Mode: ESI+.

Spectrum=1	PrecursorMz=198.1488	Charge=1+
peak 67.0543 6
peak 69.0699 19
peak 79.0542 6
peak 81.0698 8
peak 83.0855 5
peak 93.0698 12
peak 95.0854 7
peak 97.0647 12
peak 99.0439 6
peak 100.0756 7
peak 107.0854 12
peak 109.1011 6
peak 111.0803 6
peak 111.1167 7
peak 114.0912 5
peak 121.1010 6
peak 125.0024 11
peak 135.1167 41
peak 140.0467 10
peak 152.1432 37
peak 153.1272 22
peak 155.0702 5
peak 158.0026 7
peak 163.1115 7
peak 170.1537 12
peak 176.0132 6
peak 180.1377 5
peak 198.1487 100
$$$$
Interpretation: The ion is C11H20NO2+. Estimated probability 0.98. It comes off at 3.8 min.
Peaks:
198.1487 C11H20NO2+ (precursor)
180.1377 C11H18NO+ (H2O lost)
170.1537 C10H20NO+ (CO lost)
163.1115 C11H15O+ (H2O + NH3 lost)
153.1272 C10H17O+ (CH3NO lost)
152.1432 C10H18N+ (CH2O2 lost)
135.1167 C10H15+ (CH5NO2 lost)
121.1010 C9H13+ (C2H7NO2 lost)
114.0912 C6H12NO+ (C5H8O lost)
111.1167 C8H15+ (C3H5NO2 lost)
111.0803 C7H11O+ (C4H9NO lost)
109.1011 C8H13+ (C3H7NO2 lost)
107.0854 C8H11+ (C3H9NO2 lost)
100.0756 C5H10NO+ (C6H10O lost)
99.0439 C5H7O2+ (C6H13N lost)
97.0647 C6H9O+ (C5H11NO lost)
95.0854 C7H11+ (C4H9NO2 lost)
93.0698 C7H9+ (C4H11NO2 lost)
83.0855 C6H11+ (C5H9NO2 lost)
81.0698 C6H9+ (C5H11NO2 lost)
79.0542 C6H7+ (C5H13NO2 lost)
69.0699 C5H9+ (C6H11NO2 lost)
67.0543 C5H7+ (C6H13NO2 lost)

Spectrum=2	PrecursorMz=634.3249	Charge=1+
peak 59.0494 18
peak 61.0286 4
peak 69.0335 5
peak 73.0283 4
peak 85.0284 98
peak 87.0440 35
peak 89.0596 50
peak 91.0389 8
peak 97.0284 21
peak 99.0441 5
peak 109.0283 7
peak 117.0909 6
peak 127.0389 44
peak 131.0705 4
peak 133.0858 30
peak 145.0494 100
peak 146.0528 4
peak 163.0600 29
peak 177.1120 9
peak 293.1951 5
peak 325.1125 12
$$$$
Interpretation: C26H52NO16+; most likely C26H48O16 as [M+NH4]+. No structure assigned. Estimated probability 0.97. It comes off at 3.9 min.
Ranked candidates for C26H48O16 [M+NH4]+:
CCCCCCCCOC1OC(COC2OC(COC3OC(CO)C(O)C(O)C3O)C(O)C(O)C2O)C(O)C(O)C1O 0.09
CCCCCCCCOC1OC(COC2OC(CO)C(O)C(O)C2O)C(O)C(OC2OC(CO)C(O)C(O)C2O)C1O 0.07
CCCCCCCCOC1OC(CO)C(OC2OC(CO)C(OC3OC(CO)C(O)C(O)C3O)C(O)C2O)C(O)C1O 0.04
something else 0.80
Peaks:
325.1125 C12H21O10+
293.1951 C14H29O6+
177.1120 C8H17O4+
163.0600 C6H11O5+
145.0494 C6H9O4+
133.0858 C6H13O3+
127.0389 C6H7O3+
117.0909 C6H13O2+
109.0283 C6H5O2+
99.0441 C5H7O2+
97.0284 C5H5O2+
91.0389 C3H7O3+
89.0596 C4H9O2+
87.0440 C4H7O2+
85.0284 C4H5O2+
69.0335 C4H5O+
59.0494 C3H7O+

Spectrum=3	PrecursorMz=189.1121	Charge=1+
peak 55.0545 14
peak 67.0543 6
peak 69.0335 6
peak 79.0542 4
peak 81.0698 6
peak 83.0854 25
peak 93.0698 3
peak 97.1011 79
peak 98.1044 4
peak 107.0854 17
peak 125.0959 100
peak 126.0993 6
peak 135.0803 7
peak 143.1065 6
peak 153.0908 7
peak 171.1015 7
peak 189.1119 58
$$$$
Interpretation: The ion is C9H17O4+. Class: Fatty Acyls. Possibly formed in the source. Estimated probability 1.00. It comes off at 3.4 min.
Peaks:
189.1119 C9H17O4+ (precursor)
171.1015 C9H15O3+ (H2O lost)
153.0908 C9H13O2+ (2 H2O lost)
143.1065 C8H15O2+ (CH2O2 lost)
135.0803 C9H11O+ (3 H2O lost)
125.0959 C8H13O+ (CH2O2 + H2O lost)
107.0854 C8H11+ (CH6O4 lost)
97.1011 C7H13+ (C2H4O4 lost)
83.0854 C6H11+ (C3H6O4 lost)
81.0698 C6H9+ (C3H8O4 lost)
69.0335 C4H5O+ (C5H12O3 lost)
67.0543 C5H7+ (C4H10O4 lost)
55.0545 C4H7+ (C5H10O4 lost)

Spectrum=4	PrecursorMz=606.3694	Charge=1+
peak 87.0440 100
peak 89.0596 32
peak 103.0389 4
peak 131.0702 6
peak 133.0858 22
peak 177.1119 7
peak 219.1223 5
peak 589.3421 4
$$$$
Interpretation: C26H56NO14+; most likely C26H52O14 as [M+NH4]+. No structure assigned. Class: Carboxylic acids and derivatives. Estimated probability 1.00. It comes off at 3.6 min.
Ranked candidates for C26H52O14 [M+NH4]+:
CC(=O)OCCOCCOCCOCCOCCOCCOCCOCCOCCOCCOCCOCCO (in silico) 0.23
something else 0.77
Peaks:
219.1223 C10H19O5+
177.1119 C8H17O4+
133.0858 C6H13O3+
131.0702 C6H11O3+
89.0596 C4H9O2+
87.0440 C4H7O2+

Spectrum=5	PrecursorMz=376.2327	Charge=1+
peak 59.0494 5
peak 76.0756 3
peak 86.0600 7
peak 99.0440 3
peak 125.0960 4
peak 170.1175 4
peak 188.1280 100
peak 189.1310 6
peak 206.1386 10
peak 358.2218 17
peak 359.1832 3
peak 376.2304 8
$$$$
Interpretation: The ion is C18H34NO7+. Estimated probability 0.96. It comes off at 4.1 min.
Peaks:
376.2304 C18H34NO7+ (precursor)
358.2218 C18H32NO6+ (H2O lost)
206.1386 C9H20NO4+ (C9H14O3 lost)
188.1280 C9H18NO3+ (C9H16O4 lost)
170.1175 C9H16NO2+
125.0960 C8H13O+
86.0600 C4H8NO+
59.0494 C3H7O+

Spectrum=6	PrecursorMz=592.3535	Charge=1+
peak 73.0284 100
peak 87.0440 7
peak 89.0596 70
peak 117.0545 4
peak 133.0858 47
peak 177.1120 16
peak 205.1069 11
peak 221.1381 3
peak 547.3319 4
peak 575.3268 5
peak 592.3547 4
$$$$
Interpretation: C25H54NO14+; most likely C25H50O14 as [M+NH4]+. No structure assigned. Class: Carboxylic acids and derivatives. Estimated probability 0.98. It comes off at 3.5 min.
Ranked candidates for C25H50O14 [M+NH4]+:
O=COCCOCCOCCOCCOCCOCCOCCOCCOCCOCCOCCOCCO (in silico) 0.19
COC(=O)COCCOCCOCCOCCOCCOCCOCCOCCOCCOCCOCCO 0.05
O=C(O)CCOCCOCCOCCOCCOCCOCCOCCOCCOCCOCCOCCO 0.04
something else 0.72
Peaks:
592.3547 C25H54NO14+ (precursor)
575.3268 C25H51O14+ (NH3 lost)
205.1069 C9H17O5+
177.1120 C8H17O4+
133.0858 C6H13O3+
89.0596 C4H9O2+
87.0440 C4H7O2+
73.0284 C3H5O2+

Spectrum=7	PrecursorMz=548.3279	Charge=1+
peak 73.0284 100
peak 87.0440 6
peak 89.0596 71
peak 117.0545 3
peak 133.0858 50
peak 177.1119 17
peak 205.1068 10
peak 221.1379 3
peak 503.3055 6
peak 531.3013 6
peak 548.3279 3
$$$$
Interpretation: C23H50NO13+; most likely C23H46O13 as [M+NH4]+. No structure assigned. Class: Carboxylic acids and derivatives. Estimated probability 0.88. It comes off at 3.4 min.
Ranked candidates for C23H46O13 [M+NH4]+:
O=COCCOCCOCCOCCOCCOCCOCCOCCOCCOCCOCCO (in silico) 0.20
something else 0.80
Peaks:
548.3279 C23H50NO13+ (precursor)
531.3013 C23H47O13+ (NH3 lost)
503.3055 C22H47O12+ (CH3NO lost)
205.1068 C9H17O5+
177.1119 C8H17O4+
133.0858 C6H13O3+
89.0596 C4H9O2+
87.0440 C4H7O2+
73.0284 C3H5O2+

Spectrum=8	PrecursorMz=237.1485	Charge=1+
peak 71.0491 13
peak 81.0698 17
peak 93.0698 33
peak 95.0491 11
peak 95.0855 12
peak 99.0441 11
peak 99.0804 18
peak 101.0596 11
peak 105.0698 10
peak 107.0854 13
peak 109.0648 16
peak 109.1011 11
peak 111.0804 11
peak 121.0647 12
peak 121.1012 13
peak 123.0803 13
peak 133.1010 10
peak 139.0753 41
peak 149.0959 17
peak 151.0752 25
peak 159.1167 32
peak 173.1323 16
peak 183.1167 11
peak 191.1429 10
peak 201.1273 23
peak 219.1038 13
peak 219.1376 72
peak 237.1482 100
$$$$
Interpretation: The ion is C14H21O3+. Estimated probability 0.99. It comes off at 3.9 min.
Peaks:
237.1482 C14H21O3+ (precursor)
219.1376 C14H19O2+ (H2O lost)
201.1273 C14H17O+ (2 H2O lost)
191.1429 C13H19O+ (CH2O2 lost)
183.1167 C14H15+ (3 H2O lost)
173.1323 C13H17+ (CH2O2 + H2O lost)
159.1167 C12H15+ (C2H6O3 lost)
151.0752 C9H11O2+ (C5H10O lost)
149.0959 C10H13O+ (C4H8O2 lost)
139.0753 C8H11O2+ (C6H10O lost)
133.1010 C10H13+ (C4H8O3 lost)
123.0803 C8H11O+ (C6H10O2 lost)
121.1012 C9H13+ (C5H8O3 lost)
121.0647 C8H9O+ (C6H12O2 lost)
111.0804 C7H11O+ (C7H10O2 lost)
109.1011 C8H13+ (C6H8O3 lost)
109.0648 C7H9O+ (C7H12O2 lost)
107.0854 C8H11+ (C6H10O3 lost)
105.0698 C8H9+ (C6H12O3 lost)
101.0596 C5H9O2+ (C9H12O lost)
99.0804 C6H11O+ (C8H10O2 lost)
99.0441 C5H7O2+ (C9H14O lost)
95.0855 C7H11+ (C7H10O3 lost)
95.0491 C6H7O+ (C8H14O2 lost)
93.0698 C7H9+ (C7H12O3 lost)
81.0698 C6H9+ (C8H12O3 lost)
71.0491 C4H7O+ (C10H14O2 lost)

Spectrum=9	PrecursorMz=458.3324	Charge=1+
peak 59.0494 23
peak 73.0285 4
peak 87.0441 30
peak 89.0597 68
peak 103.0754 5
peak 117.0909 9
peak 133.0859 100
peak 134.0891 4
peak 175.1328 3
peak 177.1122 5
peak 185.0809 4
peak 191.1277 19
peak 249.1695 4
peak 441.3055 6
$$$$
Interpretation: C21H48NO9+; most likely C21H44O9 as [M+NH4]+. No structure assigned. Class: Organooxygen compounds. Estimated probability 0.95. It comes off at 4.0 min.
Ranked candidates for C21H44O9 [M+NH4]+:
CC(CO)OCC(C)OCC(C)OCC(C)OCC(C)OCCOCCOCCO (in silico) 0.09
CC(O)COC(C)COC(C)COC(C)COC(C)COCCOCCOCCO (in silico) 0.04
something else 0.87
Peaks:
441.3055 C21H45O9+ (NH3 lost)
249.1695 C12H25O5+
191.1277 C9H19O4+
177.1122 C8H17O4+
133.0859 C6H13O3+
117.0909 C6H13O2+
103.0754 C5H11O2+
89.0597 C4H9O2+
87.0441 C4H7O2+
59.0494 C3H7O+

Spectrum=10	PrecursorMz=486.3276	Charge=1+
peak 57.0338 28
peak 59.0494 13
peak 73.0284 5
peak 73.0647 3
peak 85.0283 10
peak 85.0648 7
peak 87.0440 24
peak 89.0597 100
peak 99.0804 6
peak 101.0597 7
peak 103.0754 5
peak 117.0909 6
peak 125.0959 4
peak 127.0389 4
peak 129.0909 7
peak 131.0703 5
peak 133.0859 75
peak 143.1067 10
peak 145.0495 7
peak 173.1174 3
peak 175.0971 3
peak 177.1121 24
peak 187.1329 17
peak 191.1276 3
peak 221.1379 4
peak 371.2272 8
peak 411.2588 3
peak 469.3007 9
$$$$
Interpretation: C22H48NO10+; most likely C22H44O10 as [M+NH4]+. No structure assigned. Class: Organooxygen compounds. Estimated probability 0.72. It comes off at 4.0 min.
Peaks:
469.3007 C22H45O10+ (NH3 lost)
371.2272 C16H35O9+ (C6H13NO lost)
187.1329 C10H19O3+
177.1121 C8H17O4+
145.0495 C6H9O4+
143.1067 C8H15O2+
133.0859 C6H13O3+
131.0703 C6H11O3+
129.0909 C7H13O2+
127.0389 C6H7O3+
117.0909 C6H13O2+
103.0754 C5H11O2+
101.0597 C5H9O2+
99.0804 C6H11O+
89.0597 C4H9O2+
87.0440 C4H7O2+
85.0648 C5H9O+
85.0283 C4H5O2+
73.0284 C3H5O2+
59.0494 C3H7O+
57.0338 C3H5O+

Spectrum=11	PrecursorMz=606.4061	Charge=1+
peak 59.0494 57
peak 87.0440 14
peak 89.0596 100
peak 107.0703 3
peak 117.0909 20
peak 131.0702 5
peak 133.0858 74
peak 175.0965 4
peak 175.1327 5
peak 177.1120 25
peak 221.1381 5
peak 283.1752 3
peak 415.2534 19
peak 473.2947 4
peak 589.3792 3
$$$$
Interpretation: C27H60NO13+; most likely C27H56O13 as [M+NH4]+. No structure assigned. Class: Organooxygen compounds. Estimated probability 0.95. It comes off at 3.8 min.
Peaks:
415.2534 C18H39O10+ (C9H21NO3 lost)
221.1381 C10H21O5+
177.1120 C8H17O4+
175.1327 C9H19O3+
133.0858 C6H13O3+
131.0702 C6H11O3+
117.0909 C6H13O2+
89.0596 C4H9O2+
87.0440 C4H7O2+
59.0494 C3H7O+

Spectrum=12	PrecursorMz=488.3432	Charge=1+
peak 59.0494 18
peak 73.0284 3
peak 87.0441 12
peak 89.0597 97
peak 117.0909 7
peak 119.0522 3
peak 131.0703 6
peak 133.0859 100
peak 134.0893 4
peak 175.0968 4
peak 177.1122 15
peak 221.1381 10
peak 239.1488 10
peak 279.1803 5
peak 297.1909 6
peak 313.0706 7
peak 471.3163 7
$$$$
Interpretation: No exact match. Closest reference: undecaethylene glycol, OCCOCCOCCOCCOCCOCCOCCOCCOCCOCCOCCO ([M+NH4]+ 520.3328), shifted by -31.9898 (-O2). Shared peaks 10, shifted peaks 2. Likely C22H46O10, observed as [M+NH4]+. Probably two oxygens fewer; the site is not known. The link is tentative. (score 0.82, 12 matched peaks). It comes off at 3.9 min.
Peaks:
471.3163 C22H47O10+ (NH3 lost)
239.1488 C10H23O6+
221.1381 C10H21O5+
177.1122 C8H17O4+
175.0968 C8H15O4+
133.0859 C6H13O3+
131.0703 C6H11O3+
89.0597 C4H9O2+
87.0441 C4H7O2+

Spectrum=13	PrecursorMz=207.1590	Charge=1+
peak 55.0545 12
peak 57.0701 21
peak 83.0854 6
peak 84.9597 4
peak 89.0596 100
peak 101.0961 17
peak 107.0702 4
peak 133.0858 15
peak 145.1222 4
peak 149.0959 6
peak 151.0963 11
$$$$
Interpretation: The ion is C10H23O4+. Estimated probability 1.00. It comes off at 3.5 min.
Peaks:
151.0963 C6H15O4+ (C4H8 lost)
145.1222 C8H17O2+ (C2H6O2 lost)
133.0858 C6H13O3+ (C4H10O lost)
107.0702 C4H11O3+ (C6H12O lost)
101.0961 C6H13O+ (C4H10O3 lost)
89.0596 C4H9O2+ (C6H14O2 lost)
83.0854 C6H11+ (C4H12O4 lost)
57.0701 C4H9+ (C6H14O4 lost)
55.0545 C4H7+ (C6H16O4 lost)

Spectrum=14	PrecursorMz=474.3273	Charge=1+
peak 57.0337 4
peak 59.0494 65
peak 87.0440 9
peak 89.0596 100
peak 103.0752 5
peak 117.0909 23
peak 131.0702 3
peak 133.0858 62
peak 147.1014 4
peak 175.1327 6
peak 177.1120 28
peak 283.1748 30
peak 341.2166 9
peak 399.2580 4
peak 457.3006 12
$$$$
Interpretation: C21H48NO10+; most likely C21H44O10 as [M+NH4]+. No structure assigned. Class: Organooxygen compounds. Estimated probability 0.91. It comes off at 3.6 min.
Ranked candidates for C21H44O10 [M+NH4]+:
CC(CO)OCC(C)OCC(C)OCCOCCOCCOCCOCCOCCO (in silico) 0.12
CC(O)COC(C)COC(C)COCCOCCOCCOCCOCCOCCO (in silico) 0.04
something else 0.84
Peaks:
457.3006 C21H45O10+ (NH3 lost)
399.2580 C18H39O9+ (C3H9NO lost)
341.2166 C15H33O8+ (C6H15NO2 lost)
283.1748 C12H27O7+ (C9H21NO3 lost)
177.1120 C8H17O4+
175.1327 C9H19O3+
147.1014 C7H15O3+
133.0858 C6H13O3+
117.0909 C6H13O2+
103.0752 C5H11O2+
89.0596 C4H9O2+
87.0440 C4H7O2+
59.0494 C3H7O+

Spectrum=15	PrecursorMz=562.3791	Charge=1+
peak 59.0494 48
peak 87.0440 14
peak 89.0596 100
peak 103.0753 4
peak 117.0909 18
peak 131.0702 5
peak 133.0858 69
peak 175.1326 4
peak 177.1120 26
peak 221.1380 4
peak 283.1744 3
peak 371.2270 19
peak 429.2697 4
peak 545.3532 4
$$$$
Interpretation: C25H56NO12+; most likely C25H52O12 as [M+NH4]+. No structure assigned. Class: Organooxygen compounds. Estimated probability 0.99. It comes off at 3.7 min.
Ranked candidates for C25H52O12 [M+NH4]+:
CC(CO)OCC(C)OCC(C)OCCOCCOCCOCCOCCOCCOCCOCCO (in silico) 0.13
something else 0.87
Peaks:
545.3532 C25H53O12+ (NH3 lost)
371.2270 C16H35O9+ (C9H21NO3 lost)
177.1120 C8H17O4+
175.1326 C9H19O3+
133.0858 C6H13O3+
131.0702 C6H11O3+
117.0909 C6H13O2+
89.0596 C4H9O2+
87.0440 C4H7O2+
59.0494 C3H7O+

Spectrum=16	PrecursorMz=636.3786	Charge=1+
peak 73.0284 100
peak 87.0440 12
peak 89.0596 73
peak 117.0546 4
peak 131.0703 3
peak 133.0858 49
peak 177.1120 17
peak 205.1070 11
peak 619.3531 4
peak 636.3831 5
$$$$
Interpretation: C27H58NO15+; most likely C27H54O15 as [M+NH4]+. No structure assigned. Class: Carboxylic acids and derivatives. Estimated probability 0.98. It comes off at 3.6 min.
Ranked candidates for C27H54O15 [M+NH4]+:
O=C(O)CCOCCOCCOCCOCCOCCOCCOCCOCCOCCOCCOCCOCCO 0.16
O=COCCOCCOCCOCCOCCOCCOCCOCCOCCOCCOCCOCCOCCO (in silico) 0.11
COC(=O)COCCOCCOCCOCCOCCOCCOCCOCCOCCOCCOCCOCCO 0.07
something else 0.66
Peaks:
636.3831 C27H58NO15+ (precursor)
619.3531 C27H55O15+ (NH3 lost)
205.1070 C9H17O5+
177.1120 C8H17O4+
133.0858 C6H13O3+
117.0546 C5H9O3+
89.0596 C4H9O2+
87.0440 C4H7O2+
73.0284 C3H5O2+

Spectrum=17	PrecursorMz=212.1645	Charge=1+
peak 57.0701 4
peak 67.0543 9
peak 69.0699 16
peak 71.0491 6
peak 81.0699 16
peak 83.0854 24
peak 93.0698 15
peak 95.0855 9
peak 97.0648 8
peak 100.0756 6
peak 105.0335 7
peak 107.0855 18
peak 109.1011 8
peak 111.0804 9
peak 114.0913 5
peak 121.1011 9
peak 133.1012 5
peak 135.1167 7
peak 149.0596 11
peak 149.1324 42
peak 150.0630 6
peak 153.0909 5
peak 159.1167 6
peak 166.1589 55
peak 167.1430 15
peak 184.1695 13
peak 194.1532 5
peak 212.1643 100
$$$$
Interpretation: The ion is C12H22NO2+. Estimated probability 1.00. It comes off at 4.2 min.
Peaks:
212.1643 C12H22NO2+ (precursor)
194.1532 C12H20NO+ (H2O lost)
184.1695 C11H22NO+ (CO lost)
167.1430 C11H19O+ (CH3NO lost)
166.1589 C11H20N+ (CH2O2 lost)
159.1167 C12H15+ (2 H2O + NH3 lost)
153.0909 C9H13O2+ (C3H9N lost)
149.1324 C11H17+ (CH5NO2 lost)
135.1167 C10H15+ (C2H7NO2 lost)
133.1012 C10H13+ (C2H9NO2 lost)
121.1011 C9H13+ (C3H9NO2 lost)
114.0913 C6H12NO+ (C6H10O lost)
111.0804 C7H11O+ (C5H11NO lost)
109.1011 C8H13+ (C4H9NO2 lost)
107.0855 C8H11+ (C4H11NO2 lost)
105.0335 C7H5O+ (C5H17NO lost)
100.0756 C5H10NO+ (C7H12O lost)
97.0648 C6H9O+ (C6H13NO lost)
95.0855 C7H11+ (C5H11NO2 lost)
93.0698 C7H9+ (C5H13NO2 lost)
83.0854 C6H11+ (C6H11NO2 lost)
81.0699 C6H9+ (C6H13NO2 lost)
71.0491 C4H7O+ (C8H15NO lost)
69.0699 C5H9+ (C7H13NO2 lost)
67.0543 C5H7+ (C7H15NO2 lost)
57.0701 C4H9+ (C8H13NO2 lost)

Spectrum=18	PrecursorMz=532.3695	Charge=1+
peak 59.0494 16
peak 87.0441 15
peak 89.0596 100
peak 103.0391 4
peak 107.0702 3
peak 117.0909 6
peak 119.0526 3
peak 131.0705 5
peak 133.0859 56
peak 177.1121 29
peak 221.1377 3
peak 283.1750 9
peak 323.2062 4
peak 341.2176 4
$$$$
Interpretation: C24H54NO11+; most likely C24H50O11 as [M+NH4]+. No structure assigned. Class: Organooxygen compounds. Estimated probability 0.93. It comes off at 3.9 min.
Ranked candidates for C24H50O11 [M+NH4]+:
CC(CO)OCC(C)OCC(C)OCC(C)OCCOCCOCCOCCOCCOCCO (in silico) 0.08
CCCCOCCOCCOCCOCCOCCOCCOCCOCCOCCOCCO 0.08
CCC(C)OCCOCCOCCOCCOCCOCCOCCOCCOCCOCCO 0.04
something else 0.80
Peaks:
283.1750 C12H27O7+
177.1121 C8H17O4+
133.0859 C6H13O3+
131.0705 C6H11O3+
117.0909 C6H13O2+
103.0391 C4H7O3+
89.0596 C4H9O2+
87.0441 C4H7O2+
59.0494 C3H7O+

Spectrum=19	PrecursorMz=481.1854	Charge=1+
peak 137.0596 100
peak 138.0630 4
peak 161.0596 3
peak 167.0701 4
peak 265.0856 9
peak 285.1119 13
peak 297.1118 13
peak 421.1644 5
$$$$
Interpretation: The ion is C27H29O8+. Estimated probability 0.95. It comes off at 3.4 min.
Peaks:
421.1644 C25H25O6+ (C2H4O2 lost)
297.1118 C18H17O4+ (C9H12O4 lost)
285.1119 C17H17O4+ (C10H12O4 lost)
265.0856 C17H13O3+
137.0596 C8H9O2+

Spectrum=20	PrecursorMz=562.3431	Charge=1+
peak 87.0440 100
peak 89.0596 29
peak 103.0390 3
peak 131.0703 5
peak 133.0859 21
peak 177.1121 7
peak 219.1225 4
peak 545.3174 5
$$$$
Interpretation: C24H52NO13+; most likely C24H48O13 as [M+NH4]+. No structure assigned. Class: Organooxygen compounds. Estimated probability 1.00. It comes off at 3.6 min.
Ranked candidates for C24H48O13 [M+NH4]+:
CC(=O)OCCOCCOCCOCCOCCOCCOCCOCCOCCOCCOCCO (in silico) 0.22
something else 0.78
Peaks:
545.3174 C24H49O13+ (NH3 lost)
219.1225 C10H19O5+
177.1121 C8H17O4+
133.0859 C6H13O3+
131.0703 C6H11O3+
89.0596 C4H9O2+
87.0440 C4H7O2+

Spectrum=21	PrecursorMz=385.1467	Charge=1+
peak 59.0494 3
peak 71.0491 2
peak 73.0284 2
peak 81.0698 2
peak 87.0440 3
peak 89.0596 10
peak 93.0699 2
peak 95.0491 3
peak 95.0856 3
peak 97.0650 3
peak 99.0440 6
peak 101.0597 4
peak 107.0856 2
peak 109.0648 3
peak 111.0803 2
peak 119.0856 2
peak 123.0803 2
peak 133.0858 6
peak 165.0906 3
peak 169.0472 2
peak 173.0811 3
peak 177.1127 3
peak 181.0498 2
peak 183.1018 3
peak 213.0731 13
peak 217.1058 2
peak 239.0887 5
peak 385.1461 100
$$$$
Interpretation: C16H26NaO9+; most likely C16H26O9 as [M+Na]+. No structure assigned. Estimated probability 0.94. It comes off at 3.7 min.
Peaks:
385.1461 C16H26NaO9+ (precursor)
239.0887 C10H16NaO5+ (C6H10O4 lost)
213.0731 C8H14NaO5+ (C8H12O4 lost)
183.1018 C10H15O3+
181.0498 C9H9O4+
177.1127 C8H17O4+
173.0811 C8H13O4+
169.0472 C6H10NaO4+
165.0906 C10H13O2+
133.0858 C6H13O3+
123.0803 C8H11O+
119.0856 C9H11+
111.0803 C7H11O+
109.0648 C7H9O+
107.0856 C8H11+
101.0597 C5H9O2+
99.0440 C5H7O2+
97.0650 C6H9O+
95.0856 C7H11+
95.0491 C6H7O+
93.0699 C7H9+
89.0596 C4H9O2+
87.0440 C4H7O2+
81.0698 C6H9+
73.0284 C3H5O2+
71.0491 C4H7O+
59.0494 C3H7O+

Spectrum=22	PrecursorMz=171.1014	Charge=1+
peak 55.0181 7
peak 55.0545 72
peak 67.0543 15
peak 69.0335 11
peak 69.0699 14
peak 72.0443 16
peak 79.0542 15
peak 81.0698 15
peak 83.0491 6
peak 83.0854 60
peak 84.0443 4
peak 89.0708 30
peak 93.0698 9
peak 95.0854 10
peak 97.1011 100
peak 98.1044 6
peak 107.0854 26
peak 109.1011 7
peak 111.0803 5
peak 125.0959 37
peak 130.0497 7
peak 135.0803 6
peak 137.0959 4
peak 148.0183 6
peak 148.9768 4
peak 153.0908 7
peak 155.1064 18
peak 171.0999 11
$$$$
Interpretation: The ion is C9H15O3+. Class: Lactones. Estimated probability 1.00. It comes off at 3.5 min.
Peaks:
171.0999 C9H15O3+ (precursor)
153.0908 C9H13O2+ (H2O lost)
135.0803 C9H11O+ (2 H2O lost)
125.0959 C8H13O+ (CH2O2 lost)
111.0803 C7H11O+ (C2H4O2 lost)
109.1011 C8H13+ (CH2O3 lost)
107.0854 C8H11+ (CH2O2 + H2O lost)
97.1011 C7H13+ (C2H2O3 lost)
95.0854 C7H11+ (C2H4O3 lost)
93.0698 C7H9+ (C2H6O3 lost)
83.0854 C6H11+ (C3H4O3 lost)
83.0491 C5H7O+ (C4H8O2 lost)
81.0698 C6H9+ (C3H6O3 lost)
79.0542 C6H7+ (C3H8O3 lost)
69.0699 C5H9+ (C4H6O3 lost)
69.0335 C4H5O+ (C5H10O2 lost)
67.0543 C5H7+ (C4H8O3 lost)
55.0545 C4H7+ (C5H8O3 lost)
55.0181 C3H3O+ (C6H12O2 lost)

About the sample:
Source given for the study: built environment
MS platform: Q Exactive
Sample metadata: method: C18 positive ESI Q Exactive Plus; surface location: microwave handle; setting: office building; material: metal surface swab; extract: 50% ethanol
Study: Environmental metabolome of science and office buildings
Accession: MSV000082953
